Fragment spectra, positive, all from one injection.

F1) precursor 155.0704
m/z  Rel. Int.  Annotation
79.0545  13.2  C6H7+ (loss of C2H4O3)
81.0701  95.8  C6H9+ (loss of C2H2O3)
83.0493  25.8  C5H7O+ (loss of C3H4O2)
85.0286  13.9  C4H5O2+ (loss of C4H6O)
85.0650  8.2  C5H9O+ (loss of C3H2O2)
91.0543  9.1  C7H7+ (loss of CH2O2 + H2O)
93.0700  9.2  C7H9+ (loss of CH2O3)
95.0493  9.1  C6H7O+ (loss of C2H4O2)
95.0856  11.4
97.0649  14.6  C6H9O+ (loss of C2H2O2)
99.0442  16.7  C5H7O2+ (loss of C3H4O)
109.0649  59.0  C7H9O+ (loss of CH2O2)
111.0442  100.0  C6H7O2+ (loss of C2H4O)
119.0493  7.3  C8H7O+ (loss of 2 H2O)
127.0755  19.6  C7H11O2+ (loss of CO)
129.0547  11.8  C6H9O3+ (loss of C2H2)
137.0599  31.2  C8H9O2+ (loss of H2O)
155.0705  40.6  precursor
Composition C8H11O3+; not identified further. tR 3.4 min.

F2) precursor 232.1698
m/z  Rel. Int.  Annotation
85.0289  1.2
95.0860  1.0  C7H11+
100.0399  0.9
107.0859  1.0  C8H11+
109.0650  1.6  C7H9O+
113.0597  2.7
114.0914  2.3  C6H12NO+
119.0861  0.8  C9H11+
123.0811  1.1  C8H11O+
127.0753  1.8
130.0657  0.9  C9H8N+
134.0966  4.1  C9H12N+ (loss of C6H10O)
137.0607  1.1
139.0392  1.9
140.1071  1.4  C8H14NO+ (loss of C7H8)
151.0754  5.0
155.0709  1.8
158.0968  5.6  C11H12N+ (loss of C4H10O)
158.1174  2.9
161.0970  0.9  C11H13O+ (loss of C4H9N)
169.0863  2.6
170.1176  1.9
172.1121  12.0  C12H14N+ (loss of C3H8O)
176.1082  0.8
179.0704  7.0
179.1053  1.4
186.0928  1.2
186.1279  14.5  C13H16N+ (loss of C2H6O)
197.0810  8.5
204.0658  1.4
214.1077  1.3
214.1255  1.0
214.1593  19.9  C15H20N+ (loss of H2O)
215.0918  7.5
232.1699  100.0  precursor
Composition C15H22NO+; not identified further. tR 3.4 min.

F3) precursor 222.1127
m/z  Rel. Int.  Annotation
87.0442  6.4  C4H7O2+
101.0235  7.8  C4H5O3+
123.1169  5.2  C9H15+ (loss of C3HNO3)
175.0630  10.9  C10H9NO2+•
176.0706  13.4  C10H10NO2+ (loss of C2H6O)
176.1067  7.8  C11H14NO+ (loss of CH2O2)
204.0653  5.4
204.1021  90.9  C12H14NO2+ (loss of H2O)
204.1377  10.6
222.1128  100.0  precursor
Composition C12H16NO3+; not identified further. tR 3.4 min.

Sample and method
Source given for the study: environmental samples
Sample: material: algae extract 45% in marine DOM; method: laboratory 1; extract: PPL solid-phase extraction
Data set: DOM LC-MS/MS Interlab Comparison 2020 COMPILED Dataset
